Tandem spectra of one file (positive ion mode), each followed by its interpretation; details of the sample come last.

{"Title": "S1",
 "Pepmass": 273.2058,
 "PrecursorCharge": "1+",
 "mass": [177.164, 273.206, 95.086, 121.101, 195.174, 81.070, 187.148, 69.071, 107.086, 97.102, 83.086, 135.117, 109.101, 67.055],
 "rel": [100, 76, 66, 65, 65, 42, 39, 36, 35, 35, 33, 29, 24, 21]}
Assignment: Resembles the [M+H]+ spectrum of MG 16:1 (m/z 329.2686); the precursor differs by -C4H8. Ion C15H29O4+, neutral C15H28O4. Treat the relationship as a lead only. RT = 663 s

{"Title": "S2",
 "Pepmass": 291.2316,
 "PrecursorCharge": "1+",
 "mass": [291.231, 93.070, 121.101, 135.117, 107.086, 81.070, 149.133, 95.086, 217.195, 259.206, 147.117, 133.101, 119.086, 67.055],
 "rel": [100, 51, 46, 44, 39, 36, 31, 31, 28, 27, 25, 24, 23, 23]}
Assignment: Fragments: 135.117 C10H15+, 121.101 C9H13+, 107.086 C8H11+, 93.070 C7H9+. Composition C19H31O2+; not identified further. Class: Fatty Acyls. Confidence 1.00. RT = 663 s

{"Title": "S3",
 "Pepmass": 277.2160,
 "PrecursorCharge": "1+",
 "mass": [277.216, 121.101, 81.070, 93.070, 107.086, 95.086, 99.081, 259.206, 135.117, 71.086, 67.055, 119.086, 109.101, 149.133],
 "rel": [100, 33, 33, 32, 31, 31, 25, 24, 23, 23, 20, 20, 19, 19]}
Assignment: Composition C18H29O2+; not identified further. Confidence 1.00. RT = 663 s

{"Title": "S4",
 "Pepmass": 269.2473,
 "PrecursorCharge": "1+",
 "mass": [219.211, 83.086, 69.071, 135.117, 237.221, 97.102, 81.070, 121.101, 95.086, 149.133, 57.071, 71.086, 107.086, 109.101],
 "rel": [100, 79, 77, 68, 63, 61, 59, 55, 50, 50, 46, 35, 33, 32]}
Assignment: Assigned ions: 237.221 C16H29O+, 219.211 C16H27+, 135.117 C10H15+, 97.102 C7H13+, 83.086 C6H11+, 69.071 C5H9+. Composition C17H33O2+; not identified further. Confidence 1.00. RT = 665 s.
Ranked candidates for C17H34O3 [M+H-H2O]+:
  methyl 7-hydroxyhexadecanoate, CCCCCCCCCC(O)CCCCCC(=O)OC (0.07)
  methyl 10-hydroxyhexadecanoate, CCCCCCC(O)CCCCCCCCC(=O)OC (0.07)
  methyl 8-hydroxyhexadecanoate, CCCCCCCCC(O)CCCCCCC(=O)OC (0.06)
  methyl 6-hydroxyhexadecanoate, CCCCCCCCCCC(O)CCCCC(=O)OC (0.05)
  methyl 9-hydroxyhexadecanoate, CCCCCCCC(O)CCCCCCCC(=O)OC (0.03)
  not listed (0.72)

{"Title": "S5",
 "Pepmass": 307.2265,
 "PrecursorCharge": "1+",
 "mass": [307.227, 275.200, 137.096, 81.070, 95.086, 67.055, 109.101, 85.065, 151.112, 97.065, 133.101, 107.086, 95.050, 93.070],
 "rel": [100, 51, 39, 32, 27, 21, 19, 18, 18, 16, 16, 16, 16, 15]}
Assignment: Composition C19H31O3+; not identified further. Confidence 1.00. RT = 667 s

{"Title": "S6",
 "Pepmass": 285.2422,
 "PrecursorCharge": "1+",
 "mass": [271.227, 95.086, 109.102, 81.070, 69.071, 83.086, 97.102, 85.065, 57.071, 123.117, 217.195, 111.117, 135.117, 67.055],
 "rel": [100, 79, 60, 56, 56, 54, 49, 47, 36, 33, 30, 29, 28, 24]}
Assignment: Peaks explained: 109.102 C8H13+, 95.086 C7H11+. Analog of Methyl 12-hydroxyoctadecanoate (CCCCCCC(O)CCCCCCCCCCC(=O)OC); mass difference -30.0470, -C2H6. So [M+H]+ of C17H32O3. The scaffold is a hypothesis. RT = 667 s

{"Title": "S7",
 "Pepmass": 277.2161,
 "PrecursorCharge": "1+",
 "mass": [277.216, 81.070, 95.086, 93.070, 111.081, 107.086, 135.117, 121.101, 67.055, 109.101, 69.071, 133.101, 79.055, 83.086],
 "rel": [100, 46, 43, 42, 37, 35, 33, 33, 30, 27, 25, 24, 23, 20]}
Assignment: Composition C18H29O2+; not identified further. May be an in-source fragment. Confidence 1.00. RT = 669 s

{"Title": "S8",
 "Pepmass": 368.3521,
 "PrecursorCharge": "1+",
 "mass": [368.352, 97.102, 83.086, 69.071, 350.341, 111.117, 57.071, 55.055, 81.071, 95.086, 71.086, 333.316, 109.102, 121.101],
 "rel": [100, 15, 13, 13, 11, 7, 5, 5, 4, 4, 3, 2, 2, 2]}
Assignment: Composition C23H46NO2+; not identified further. Confidence 0.99. RT = 670 s

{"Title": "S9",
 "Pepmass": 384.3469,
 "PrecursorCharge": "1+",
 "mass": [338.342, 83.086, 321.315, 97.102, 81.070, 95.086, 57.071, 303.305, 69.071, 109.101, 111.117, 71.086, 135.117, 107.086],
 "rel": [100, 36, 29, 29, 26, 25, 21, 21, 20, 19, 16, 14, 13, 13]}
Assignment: Ion C23H46NO3+, likely [M+H]+ of C23H45NO3; structure open. Confidence 0.95. RT = 671 s.
Ranked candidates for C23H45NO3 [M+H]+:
  23-amino-23-oxotricosanoic acid, NC(=O)CCCCCCCCCCCCCCCCCCCCCC(=O)O (0.14)
  not listed (0.86)

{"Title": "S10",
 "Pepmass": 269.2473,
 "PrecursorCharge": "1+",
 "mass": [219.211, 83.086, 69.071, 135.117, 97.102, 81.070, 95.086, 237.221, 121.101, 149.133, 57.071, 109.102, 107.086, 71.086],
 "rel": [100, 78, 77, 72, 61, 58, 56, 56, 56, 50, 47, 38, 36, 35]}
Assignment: Composition C17H33O2+; not identified further. Confidence 1.00. RT = 672 s.
Ranked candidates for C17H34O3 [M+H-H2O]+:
  methyl 7-hydroxyhexadecanoate, CCCCCCCCCC(O)CCCCCC(=O)OC (0.07)
  methyl 10-hydroxyhexadecanoate, CCCCCCC(O)CCCCCCCCC(=O)OC (0.07)
  methyl 8-hydroxyhexadecanoate, CCCCCCCCC(O)CCCCCCC(=O)OC (0.06)
  methyl 6-hydroxyhexadecanoate, CCCCCCCCCCC(O)CCCCC(=O)OC (0.05)
  methyl 9-hydroxyhexadecanoate, CCCCCCCC(O)CCCCCCCC(=O)OC (0.03)
  not listed (0.72)

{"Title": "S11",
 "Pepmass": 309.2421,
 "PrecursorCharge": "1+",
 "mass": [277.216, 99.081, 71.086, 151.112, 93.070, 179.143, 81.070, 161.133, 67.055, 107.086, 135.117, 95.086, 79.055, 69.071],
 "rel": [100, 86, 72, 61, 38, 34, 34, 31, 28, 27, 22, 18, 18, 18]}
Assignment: Composition C19H33O3+; not identified further. Class: Fatty Acyls. Confidence 1.00. RT = 673 s

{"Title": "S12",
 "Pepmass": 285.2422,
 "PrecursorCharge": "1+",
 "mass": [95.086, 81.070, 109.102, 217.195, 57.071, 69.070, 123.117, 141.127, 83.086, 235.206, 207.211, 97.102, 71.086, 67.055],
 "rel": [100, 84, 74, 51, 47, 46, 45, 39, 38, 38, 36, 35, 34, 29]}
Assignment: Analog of Methyl 12-hydroxyoctadecanoate (CCCCCCC(O)CCCCCCCCCCC(=O)OC); mass difference -30.0470, -C2H6. Formula C17H32O3, [M+H]+. Treat the relationship as a lead only. RT = 674 s

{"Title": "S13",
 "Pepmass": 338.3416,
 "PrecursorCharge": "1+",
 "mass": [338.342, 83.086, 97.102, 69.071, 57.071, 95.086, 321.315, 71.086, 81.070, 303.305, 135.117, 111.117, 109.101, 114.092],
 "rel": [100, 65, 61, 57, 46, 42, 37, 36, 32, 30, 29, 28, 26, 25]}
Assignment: Composition C22H44NO+; not identified further. Class: Fatty Acyls. Confidence 1.00. RT = 674 s

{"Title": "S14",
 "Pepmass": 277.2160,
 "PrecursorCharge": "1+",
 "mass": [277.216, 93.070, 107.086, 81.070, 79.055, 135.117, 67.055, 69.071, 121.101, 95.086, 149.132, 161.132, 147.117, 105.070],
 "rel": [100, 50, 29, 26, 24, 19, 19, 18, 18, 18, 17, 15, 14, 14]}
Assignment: Composition C18H29O2+; not identified further. May be an in-source fragment. Confidence 1.00. RT = 675 s

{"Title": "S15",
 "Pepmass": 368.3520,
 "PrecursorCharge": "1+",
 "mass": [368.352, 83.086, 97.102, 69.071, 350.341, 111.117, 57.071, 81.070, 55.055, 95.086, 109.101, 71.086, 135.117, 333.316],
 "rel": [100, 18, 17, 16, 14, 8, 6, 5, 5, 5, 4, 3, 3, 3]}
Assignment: Composition C23H46NO2+; not identified further. Confidence 0.99. RT = 676 s

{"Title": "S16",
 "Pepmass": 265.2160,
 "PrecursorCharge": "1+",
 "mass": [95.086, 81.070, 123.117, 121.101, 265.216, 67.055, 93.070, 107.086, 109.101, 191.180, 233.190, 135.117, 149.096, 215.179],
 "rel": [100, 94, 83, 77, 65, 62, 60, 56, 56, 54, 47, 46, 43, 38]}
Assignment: Composition C17H29O2+; not identified further. Confidence 1.00. RT = 676 s

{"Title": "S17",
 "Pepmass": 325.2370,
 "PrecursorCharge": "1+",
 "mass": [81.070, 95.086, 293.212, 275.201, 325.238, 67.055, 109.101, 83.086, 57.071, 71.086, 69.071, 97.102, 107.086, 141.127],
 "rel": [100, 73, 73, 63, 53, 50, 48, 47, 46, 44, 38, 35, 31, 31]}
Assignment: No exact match. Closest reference: 8-hydroxy-8-(3-octyloxiran-2-yl)octanoic acid, CCCCCCCCC1OC1C(O)CCCCCCC(=O)O ([M+H-2H2O]+ 279.2319), shifted by +46.0055 (+CH2O2). That gives C19H33O4+. Treat the relationship as a lead only. RT = 677 s

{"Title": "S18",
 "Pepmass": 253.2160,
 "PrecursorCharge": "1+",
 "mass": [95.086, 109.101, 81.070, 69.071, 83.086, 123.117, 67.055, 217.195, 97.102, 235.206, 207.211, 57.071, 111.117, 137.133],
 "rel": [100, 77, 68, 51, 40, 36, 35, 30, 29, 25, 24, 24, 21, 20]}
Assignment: Composition C16H29O2+; not identified further. Confidence 1.00. RT = 677 s

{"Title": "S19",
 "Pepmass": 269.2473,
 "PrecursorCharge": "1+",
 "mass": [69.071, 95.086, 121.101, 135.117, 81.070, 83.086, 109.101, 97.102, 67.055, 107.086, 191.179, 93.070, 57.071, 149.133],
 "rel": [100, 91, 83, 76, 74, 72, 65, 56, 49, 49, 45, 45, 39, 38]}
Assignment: Main product ions: 135.117 C10H15+, 121.101 C9H13+, 95.086 C7H11+, 83.086 C6H11+, 81.070 C6H9+, 69.071 C5H9+. Ion C17H33O2+, likely [M+H]+ of C17H32O2; structure open. Confidence 0.77. RT = 679 s

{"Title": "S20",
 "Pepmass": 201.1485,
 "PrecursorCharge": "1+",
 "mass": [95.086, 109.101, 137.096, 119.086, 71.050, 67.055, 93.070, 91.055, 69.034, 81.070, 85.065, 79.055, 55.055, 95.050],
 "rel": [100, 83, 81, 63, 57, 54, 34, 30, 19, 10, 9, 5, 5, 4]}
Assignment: Composition C11H21O3+; not identified further. Confidence 1.00. RT = 679 s

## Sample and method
Source given for the study: environmental samples
Extract: PPL solid-phase extraction
Material: algae extract 45% in marine DOM
Method: laboratory 7
Data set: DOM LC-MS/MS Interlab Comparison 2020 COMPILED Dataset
